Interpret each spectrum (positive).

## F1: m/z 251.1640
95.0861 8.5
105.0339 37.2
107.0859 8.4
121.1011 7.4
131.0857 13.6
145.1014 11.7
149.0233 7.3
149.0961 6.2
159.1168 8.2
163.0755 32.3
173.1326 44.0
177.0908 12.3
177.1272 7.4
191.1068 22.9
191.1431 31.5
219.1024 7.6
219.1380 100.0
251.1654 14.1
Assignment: C15H23O3+; most likely C15H22O3 as [M+H]+. No structure assigned. Confidence 0.87. Eluted at 9.6 min.
Annotated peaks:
- 251.1654 precursor
- 219.1380 C14H19O2+ (CH4O lost)
- 191.1431 C13H19O+ (C2H4O2 lost)
- 191.1068 C12H15O2+ (C3H8O lost)
- 177.1272 C12H17O+ (C3H6O2 lost)
- 177.0908 C11H13O2+ (C4H10O lost)
- 173.1326 C13H17+ (C2H6O3 lost)
- 163.0755 C10H11O2+ (C5H12O lost)
- 159.1168 C12H15+ (C3H8O3 lost)
- 149.0961 C10H13O+ (C5H10O2 lost)
- 145.1014 C11H13+ (C4H10O3 lost)
- 131.0857 C10H11+ (C5H12O3 lost)
- 121.1011 C9H13+ (C6H10O3 lost)
- 107.0859 C8H11+ (C7H12O3 lost)
- 105.0339 C7H5O+ (C8H18O2 lost)
- 95.0861 C7H11+ (C8H12O3 lost)

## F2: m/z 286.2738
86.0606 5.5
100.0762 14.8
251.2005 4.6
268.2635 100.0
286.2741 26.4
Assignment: C17H36NO2+; most likely C17H35NO2 as [M+H]+. No structure assigned. Confidence 0.88. Eluted at 9.6 min.
Annotated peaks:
- 286.2741 precursor
- 268.2635 C17H34NO+ (H2O lost)
- 100.0762 C5H10NO+ (C12H26O lost)
- 86.0606 C4H8NO+

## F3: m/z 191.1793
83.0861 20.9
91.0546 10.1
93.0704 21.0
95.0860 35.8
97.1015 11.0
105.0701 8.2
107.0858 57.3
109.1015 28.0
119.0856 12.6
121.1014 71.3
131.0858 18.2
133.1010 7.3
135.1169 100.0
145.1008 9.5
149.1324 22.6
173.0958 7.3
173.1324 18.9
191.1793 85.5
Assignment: The ion is C14H23+. Confidence 1.00. Eluted at 9.7 min.
Annotated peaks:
- 191.1793 precursor
- 149.1324 C11H17+ (C3H6 lost)
- 135.1169 C10H15+ (C4H8 lost)
- 133.1010 C10H13+ (C4H10 lost)
- 121.1014 C9H13+ (C5H10 lost)
- 119.0856 C9H11+ (C5H12 lost)
- 109.1015 C8H13+ (C6H10 lost)
- 107.0858 C8H11+ (C6H12 lost)
- 105.0701 C8H9+ (C6H14 lost)
- 97.1015 C7H13+ (C7H10 lost)
- 95.0860 C7H11+ (C7H12 lost)
- 93.0704 C7H9+ (C7H14 lost)
- 91.0546 C7H7+ (C7H16 lost)
- 83.0861 C6H11+ (C8H12 lost)

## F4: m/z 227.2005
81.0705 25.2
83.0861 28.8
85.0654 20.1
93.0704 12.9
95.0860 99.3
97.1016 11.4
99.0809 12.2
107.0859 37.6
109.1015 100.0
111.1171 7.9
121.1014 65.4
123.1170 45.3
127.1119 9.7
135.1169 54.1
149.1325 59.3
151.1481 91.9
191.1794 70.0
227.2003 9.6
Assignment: The ion is C14H27O2+. Confidence 1.00. Eluted at 9.7 min.
Annotated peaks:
- 227.2003 precursor
- 191.1794 C14H23+ (2 H2O lost)
- 151.1481 C11H19+ (C3H8O2 lost)
- 149.1325 C11H17+ (C3H10O2 lost)
- 127.1119 C8H15O+ (C6H12O lost)
- 123.1170 C9H15+ (C5H12O2 lost)
- 121.1014 C9H13+ (C5H14O2 lost)
- 111.1171 C8H15+ (C6H12O2 lost)
- 109.1015 C8H13+ (C6H14O2 lost)
- 107.0859 C8H11+ (C6H16O2 lost)
- 99.0809 C6H11O+ (C8H16O lost)
- 97.1016 C7H13+ (C7H14O2 lost)
- 95.0860 C7H11+ (C7H16O2 lost)
- 93.0704 C7H9+ (C7H18O2 lost)
- 85.0654 C5H9O+ (C9H18O lost)
- 83.0861 C6H11+ (C8H16O2 lost)
- 81.0705 C6H9+ (C8H18O2 lost)

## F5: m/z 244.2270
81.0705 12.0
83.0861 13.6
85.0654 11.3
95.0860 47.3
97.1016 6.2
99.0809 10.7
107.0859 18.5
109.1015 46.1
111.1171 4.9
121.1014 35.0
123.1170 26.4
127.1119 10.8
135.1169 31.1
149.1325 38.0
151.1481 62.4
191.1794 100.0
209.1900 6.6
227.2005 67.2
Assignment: The ion is C14H30NO2+. Confidence 1.00. Eluted at 9.7 min.
Annotated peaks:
- 227.2005 C14H27O2+ (NH3 lost)
- 209.1900 C14H25O+ (H2O + NH3 lost)
- 191.1794 C14H23+ (2 H2O + NH3 lost)
- 151.1481 C11H19+ (C3H11NO2 lost)
- 149.1325 C11H17+ (C3H13NO2 lost)
- 127.1119 C8H15O+ (C6H15NO lost)
- 123.1170 C9H15+ (C5H15NO2 lost)
- 121.1014 C9H13+ (C5H17NO2 lost)
- 111.1171 C8H15+ (C6H15NO2 lost)
- 109.1015 C8H13+ (C6H17NO2 lost)
- 107.0859 C8H11+ (C6H19NO2 lost)
- 99.0809 C6H11O+ (C8H19NO lost)
- 97.1016 C7H13+ (C7H17NO2 lost)
- 95.0860 C7H11+ (C7H19NO2 lost)
- 85.0654 C5H9O+ (C9H21NO lost)
- 83.0861 C6H11+ (C8H19NO2 lost)
- 81.0705 C6H9+ (C8H21NO2 lost)

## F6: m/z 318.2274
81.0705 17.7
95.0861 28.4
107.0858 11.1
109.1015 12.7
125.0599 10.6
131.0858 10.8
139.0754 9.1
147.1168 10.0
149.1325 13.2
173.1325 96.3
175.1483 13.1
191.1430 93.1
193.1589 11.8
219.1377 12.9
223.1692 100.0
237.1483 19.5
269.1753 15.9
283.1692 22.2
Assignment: C16H32NO5+; most likely C16H28O5 as [M+NH4]+. No structure assigned. Confidence 0.98. Eluted at 9.7 min.
Annotated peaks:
- 269.1753 C15H25O4+ (CH7NO lost)
- 237.1483 C14H21O3+ (C2H11NO2 lost)
- 223.1692 C14H23O2+ (C2H9NO3 lost)
- 219.1377 C14H19O2+ (C2H13NO3 lost)
- 193.1589 C13H21O+ (C3H11NO4 lost)
- 191.1430 C13H19O+ (C3H13NO4 lost)
- 175.1483 C13H19+ (C3H13NO5 lost)
- 173.1325 C13H17+ (C3H15NO5 lost)
- 149.1325 C11H17+ (C5H15NO5 lost)
- 147.1168 C11H15+ (C5H17NO5 lost)
- 139.0754 C8H11O2+ (C8H21NO3 lost)
- 131.0858 C10H11+ (C6H21NO5 lost)
- 125.0599 C7H9O2+ (C9H23NO3 lost)
- 109.1015 C8H13+
- 107.0858 C8H11+
- 95.0861 C7H11+
- 81.0705 C6H9+

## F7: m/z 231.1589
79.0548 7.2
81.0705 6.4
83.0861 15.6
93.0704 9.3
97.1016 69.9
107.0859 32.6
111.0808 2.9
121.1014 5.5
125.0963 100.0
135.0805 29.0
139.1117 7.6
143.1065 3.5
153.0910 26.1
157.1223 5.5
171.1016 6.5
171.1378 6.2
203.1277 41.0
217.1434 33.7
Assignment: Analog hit: Azelaic acid | O=C(O)CCCCCCCC(=O)O | [M+H]+ | delta +42.0470 | +C3H6. Formula C12H22O4, [M+H]+. The scaffold is a hypothesis. Eluted at 9.8 min.
Annotated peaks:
- 171.1016 C9H15O3+ (C3H8O lost)
- 153.0910 C9H13O2+ (C3H10O2 lost)
- 143.1065 C8H15O2+ (C4H8O2 lost)
- 135.0805 C9H11O+ (C3H12O3 lost)
- 125.0963 C8H13O+ (C4H10O3 lost)
- 121.1014 C9H13+ (C3H10O4 lost)
- 111.0808 C7H11O+ (C5H12O3 lost)
- 107.0859 C8H11+ (C4H12O4 lost)
- 97.1016 C7H13+ (C5H10O4 lost)
- 93.0704 C7H9+ (C5H14O4 lost)
- 83.0861 C6H11+ (C6H12O4 lost)
- 81.0705 C6H9+ (C6H14O4 lost)
- 79.0548 C6H7+ (C6H16O4 lost)

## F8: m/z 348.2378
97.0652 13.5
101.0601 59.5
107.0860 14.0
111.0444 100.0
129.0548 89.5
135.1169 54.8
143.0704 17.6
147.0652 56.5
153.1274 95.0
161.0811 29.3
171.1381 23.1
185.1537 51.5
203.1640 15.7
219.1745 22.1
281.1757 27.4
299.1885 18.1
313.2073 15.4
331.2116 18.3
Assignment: C17H34NO6+; most likely C17H30O6 as [M+NH4]+. No structure assigned. Likely class: Fatty Acyls. Confidence 0.98. Eluted at 9.8 min.
Annotated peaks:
- 331.2116 C17H31O6+ (NH3 lost)
- 281.1757 C16H25O4+ (CH9NO2 lost)
- 219.1745 C15H23O+ (C2H11NO5 lost)
- 203.1640 C11H23O3+ (C6H11NO3 lost)
- 185.1537 C11H21O2+ (C6H13NO4 lost)
- 171.1381 C10H19O2+ (C7H15NO4 lost)
- 161.0811 C7H13O4+ (C10H21NO2 lost)
- 153.1274 C10H17O+ (C7H17NO5 lost)
- 147.0652 C6H11O4+
- 143.0704 C7H11O3+
- 135.1169 C10H15+
- 129.0548 C6H9O3+
- 111.0444 C6H7O2+
- 107.0860 C8H11+
- 101.0601 C5H9O2+
- 97.0652 C6H9O+

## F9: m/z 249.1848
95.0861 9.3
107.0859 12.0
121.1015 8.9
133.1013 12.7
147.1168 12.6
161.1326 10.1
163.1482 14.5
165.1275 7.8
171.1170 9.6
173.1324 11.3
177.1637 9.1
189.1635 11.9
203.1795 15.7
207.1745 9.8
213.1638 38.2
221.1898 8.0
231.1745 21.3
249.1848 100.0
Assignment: The ion is C16H25O2+. Confidence 1.00. Eluted at 9.9 min.
Annotated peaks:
- 249.1848 precursor
- 231.1745 C16H23O+ (H2O lost)
- 221.1898 C15H25O+ (CO lost)
- 213.1638 C16H21+ (2 H2O lost)
- 207.1745 C14H23O+ (C2H2O lost)
- 203.1795 C15H23+ (CH2O2 lost)
- 189.1635 C14H21+ (C2H4O2 lost)
- 177.1637 C13H21+ (C3H4O2 lost)
- 173.1324 C13H17+ (C3H8O2 lost)
- 171.1170 C13H15+ (C3H10O2 lost)
- 165.1275 C11H17O+ (C5H8O lost)
- 163.1482 C12H19+ (C4H6O2 lost)
- 161.1326 C12H17+ (C4H8O2 lost)
- 147.1168 C11H15+ (C5H10O2 lost)
- 133.1013 C10H13+ (C6H12O2 lost)
- 121.1015 C9H13+ (C7H12O2 lost)
- 107.0859 C8H11+ (C8H14O2 lost)
- 95.0861 C7H11+ (C9H14O2 lost)

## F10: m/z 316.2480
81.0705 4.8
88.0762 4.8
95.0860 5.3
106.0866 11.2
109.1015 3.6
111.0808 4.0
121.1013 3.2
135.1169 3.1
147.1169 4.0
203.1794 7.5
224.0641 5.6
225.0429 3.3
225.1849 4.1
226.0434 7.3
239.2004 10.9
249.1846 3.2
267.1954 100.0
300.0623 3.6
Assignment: The ion is C17H34NO4+. Confidence 1.00. Eluted at 9.9 min.
Annotated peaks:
- 267.1954 C16H27O3+ (CH7NO lost)
- 239.2004 C15H27O2+ (C2H7NO2 lost)
- 225.1849 C14H25O2+ (C3H9NO2 lost)
- 203.1794 C15H23+ (C2H11NO4 lost)
- 147.1169 C11H15+ (C6H19NO4 lost)
- 111.0808 C7H11O+
- 95.0860 C7H11+
- 81.0705 C6H9+

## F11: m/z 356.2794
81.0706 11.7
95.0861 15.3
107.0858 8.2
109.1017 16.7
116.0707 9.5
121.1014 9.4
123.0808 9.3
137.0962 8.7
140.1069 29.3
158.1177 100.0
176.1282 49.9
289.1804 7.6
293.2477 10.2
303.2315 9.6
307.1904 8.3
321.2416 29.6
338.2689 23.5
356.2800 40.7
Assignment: The ion is C20H38NO4+. Confidence 1.00. Eluted at 9.9 min.
Annotated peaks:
- 356.2800 precursor
- 338.2689 C20H36NO3+ (H2O lost)
- 303.2315 C20H31O2+ (2 H2O + NH3 lost)
- 293.2477 C19H33O2+ (CH5NO2 lost)
- 176.1282 C8H18NO3+ (C12H20O lost)
- 158.1177 C8H16NO2+ (C12H22O2 lost)
- 137.0962 C9H13O+
- 123.0808 C8H11O+
- 121.1014 C9H13+
- 109.1017 C8H13+
- 107.0858 C8H11+
- 95.0861 C7H11+
- 81.0706 C6H9+

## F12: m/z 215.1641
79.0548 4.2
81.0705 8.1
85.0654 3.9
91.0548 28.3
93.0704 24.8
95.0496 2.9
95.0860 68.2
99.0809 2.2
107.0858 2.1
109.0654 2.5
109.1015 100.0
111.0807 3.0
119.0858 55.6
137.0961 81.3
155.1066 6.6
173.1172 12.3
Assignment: The ion is C12H23O3+. Confidence 1.00. Eluted at 10.0 min.
Annotated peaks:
- 173.1172 C9H17O3+ (C3H6 lost)
- 155.1066 C9H15O2+ (C3H8O lost)
- 137.0961 C9H13O+ (C3H10O2 lost)
- 119.0858 C9H11+ (C3H12O3 lost)
- 109.1015 C8H13+ (C4H10O3 lost)
- 95.0860 C7H11+ (C5H12O3 lost)
- 93.0704 C7H9+ (C5H14O3 lost)
- 91.0548 C7H7+ (C5H16O3 lost)
- 81.0705 C6H9+ (C6H14O3 lost)
- 79.0548 C6H7+ (C6H16O3 lost)

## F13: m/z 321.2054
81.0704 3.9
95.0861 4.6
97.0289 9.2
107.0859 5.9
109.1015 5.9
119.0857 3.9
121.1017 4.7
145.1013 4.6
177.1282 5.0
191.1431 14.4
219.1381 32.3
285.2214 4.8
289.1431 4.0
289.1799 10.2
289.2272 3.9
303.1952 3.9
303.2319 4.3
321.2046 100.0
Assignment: Unassigned. Eluted at 10.1 min.

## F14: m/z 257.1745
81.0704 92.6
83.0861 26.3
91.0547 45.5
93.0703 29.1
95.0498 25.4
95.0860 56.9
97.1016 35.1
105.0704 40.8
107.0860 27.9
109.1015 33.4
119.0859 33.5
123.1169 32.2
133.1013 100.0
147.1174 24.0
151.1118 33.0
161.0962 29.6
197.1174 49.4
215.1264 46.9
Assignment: C14H25O4+; most likely C14H24O4 as [M+H]+. No structure assigned. Confidence 0.94. Eluted at 10.1 min.
Annotated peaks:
- 197.1174 C11H17O3+ (C3H8O lost)
- 161.0962 C11H13O+ (C3H12O3 lost)
- 151.1118 C10H15O+ (C4H10O3 lost)
- 147.1174 C11H15+ (C3H10O4 lost)
- 133.1013 C10H13+ (C4H12O4 lost)
- 123.1169 C9H15+ (C5H10O4 lost)
- 119.0859 C9H11+ (C5H14O4 lost)
- 109.1015 C8H13+ (C6H12O4 lost)
- 107.0860 C8H11+ (C6H14O4 lost)
- 105.0704 C8H9+ (C6H16O4 lost)
- 97.1016 C7H13+ (C7H12O4 lost)
- 95.0860 C7H11+ (C7H14O4 lost)
- 95.0498 C6H7O+ (C8H18O3 lost)
- 93.0703 C7H9+ (C7H16O4 lost)
- 91.0547 C7H7+ (C7H18O4 lost)
- 83.0861 C6H11+ (C8H14O4 lost)
- 81.0704 C6H9+ (C8H16O4 lost)

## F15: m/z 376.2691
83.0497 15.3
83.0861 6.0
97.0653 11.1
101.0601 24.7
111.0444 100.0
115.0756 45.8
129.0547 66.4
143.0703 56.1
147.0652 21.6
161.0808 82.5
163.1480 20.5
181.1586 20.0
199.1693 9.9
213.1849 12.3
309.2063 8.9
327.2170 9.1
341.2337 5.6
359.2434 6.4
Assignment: C19H38NO6+; most likely C19H34O6 as [M+NH4]+. No structure assigned. Likely class: Fatty Acyls. Confidence 1.00. Eluted at 10.2 min.
Annotated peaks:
- 359.2434 C19H35O6+ (NH3 lost)
- 341.2337 C19H33O5+ (H2O + NH3 lost)
- 327.2170 C18H31O5+ (CH7NO lost)
- 309.2063 C18H29O4+ (CH9NO2 lost)
- 213.1849 C13H25O2+ (C6H13NO4 lost)
- 199.1693 C12H23O2+ (C7H15NO4 lost)
- 181.1586 C12H21O+ (C7H17NO5 lost)
- 163.1480 C12H19+
- 161.0808 C7H13O4+
- 147.0652 C6H11O4+
- 143.0703 C7H11O3+
- 129.0547 C6H9O3+
- 115.0756 C6H11O2+
- 111.0444 C6H7O2+
- 101.0601 C5H9O2+
- 97.0653 C6H9O+
- 83.0861 C6H11+
- 83.0497 C5H7O+

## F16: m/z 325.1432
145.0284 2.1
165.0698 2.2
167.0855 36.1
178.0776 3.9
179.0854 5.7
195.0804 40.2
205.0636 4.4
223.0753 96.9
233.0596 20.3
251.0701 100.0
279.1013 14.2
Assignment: The ion is C20H21O4+. Confidence 1.00. Eluted at 10.2 min.
Annotated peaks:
- 279.1013 C18H15O3+ (C2H6O lost)
- 251.0701 C16H11O3+ (C4H10O lost)
- 223.0753 C15H11O2+ (C5H10O2 lost)
- 195.0804 C14H11O+ (C6H10O3 lost)
- 179.0854 C14H11+ (C6H10O4 lost)
- 167.0855 C13H11+ (C7H10O4 lost)

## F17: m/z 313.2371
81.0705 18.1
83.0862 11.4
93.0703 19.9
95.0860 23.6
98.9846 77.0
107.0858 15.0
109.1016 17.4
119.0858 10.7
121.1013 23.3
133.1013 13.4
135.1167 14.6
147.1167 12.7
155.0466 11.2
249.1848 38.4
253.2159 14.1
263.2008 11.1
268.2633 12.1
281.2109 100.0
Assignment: The ion is C18H33O4+. Confidence 1.00. Eluted at 10.2 min.
Annotated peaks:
- 281.2109 C17H29O3+ (CH4O lost)
- 263.2008 C17H27O2+ (CH6O2 lost)
- 253.2159 C16H29O2+ (C2H4O2 lost)
- 249.1848 C16H25O2+ (C2H8O2 lost)
- 147.1167 C11H15+ (C7H18O4 lost)
- 135.1167 C10H15+ (C8H18O4 lost)
- 133.1013 C10H13+ (C8H20O4 lost)
- 121.1013 C9H13+ (C9H20O4 lost)
- 119.0858 C9H11+ (C9H22O4 lost)
- 109.1016 C8H13+
- 107.0858 C8H11+
- 95.0860 C7H11+
- 93.0703 C7H9+
- 83.0862 C6H11+
- 81.0705 C6H9+

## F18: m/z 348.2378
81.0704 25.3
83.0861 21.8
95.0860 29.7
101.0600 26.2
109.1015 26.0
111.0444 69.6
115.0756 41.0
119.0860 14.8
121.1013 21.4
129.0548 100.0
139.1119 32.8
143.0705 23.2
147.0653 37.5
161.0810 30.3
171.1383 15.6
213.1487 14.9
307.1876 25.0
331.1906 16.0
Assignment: C17H34NO6+; most likely C17H30O6 as [M+NH4]+. No structure assigned. Confidence 0.95. Eluted at 10.2 min.
Annotated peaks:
- 213.1487 C12H21O3+ (C5H13NO3 lost)
- 171.1383 C10H19O2+ (C7H15NO4 lost)
- 161.0810 C7H13O4+ (C10H21NO2 lost)
- 147.0653 C6H11O4+
- 143.0705 C7H11O3+
- 139.1119 C9H15O+
- 129.0548 C6H9O3+
- 121.1013 C9H13+
- 119.0860 C9H11+
- 115.0756 C6H11O2+
- 111.0444 C6H7O2+
- 109.1015 C8H13+
- 101.0600 C5H9O2+
- 95.0860 C7H11+
- 83.0861 C6H11+
- 81.0704 C6H9+

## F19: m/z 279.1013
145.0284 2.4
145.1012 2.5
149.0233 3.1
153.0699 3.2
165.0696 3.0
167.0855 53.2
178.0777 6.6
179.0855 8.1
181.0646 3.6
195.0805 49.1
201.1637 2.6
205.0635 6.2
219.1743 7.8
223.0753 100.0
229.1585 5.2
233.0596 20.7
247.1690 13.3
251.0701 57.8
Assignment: Ion formula probably C18H15O3+. Confidence 0.81. Eluted at 10.2 min.
Annotated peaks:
- 251.0701 C16H11O3+ (C2H4 lost)
- 233.0596 C16H9O2+ (C2H6O lost)
- 223.0753 C15H11O2+ (C3H4O lost)
- 195.0805 C14H11O+ (C4H4O2 lost)
- 179.0855 C14H11+ (C4H4O3 lost)
- 167.0855 C13H11+ (C5H4O3 lost)

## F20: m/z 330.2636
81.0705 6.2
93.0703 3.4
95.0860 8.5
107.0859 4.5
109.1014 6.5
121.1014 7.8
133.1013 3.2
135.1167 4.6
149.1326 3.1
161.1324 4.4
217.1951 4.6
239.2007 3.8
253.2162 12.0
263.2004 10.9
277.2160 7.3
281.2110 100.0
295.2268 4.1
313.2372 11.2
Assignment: C18H36NO4+; most likely C18H32O4 as [M+NH4]+. No structure assigned. Confidence 0.98. Eluted at 10.3 min.
Annotated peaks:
- 313.2372 C18H33O4+ (NH3 lost)
- 295.2268 C18H31O3+ (H2O + NH3 lost)
- 281.2110 C17H29O3+ (CH7NO lost)
- 277.2160 C18H29O2+ (2 H2O + NH3 lost)
- 263.2004 C17H27O2+ (CH9NO2 lost)
- 253.2162 C16H29O2+ (C2H7NO2 lost)
- 217.1951 C16H25+ (C2H11NO4 lost)
- 161.1324 C12H17+ (C6H19NO4 lost)
- 135.1167 C10H15+ (C8H21NO4 lost)
- 121.1014 C9H13+
- 109.1014 C8H13+
- 107.0859 C8H11+
- 95.0860 C7H11+
- 81.0705 C6H9+

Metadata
Mass spectrometer: Q Exactive
Method: acidic mobile phase
Run type: pooled QC
Data set: 2D-DOM I
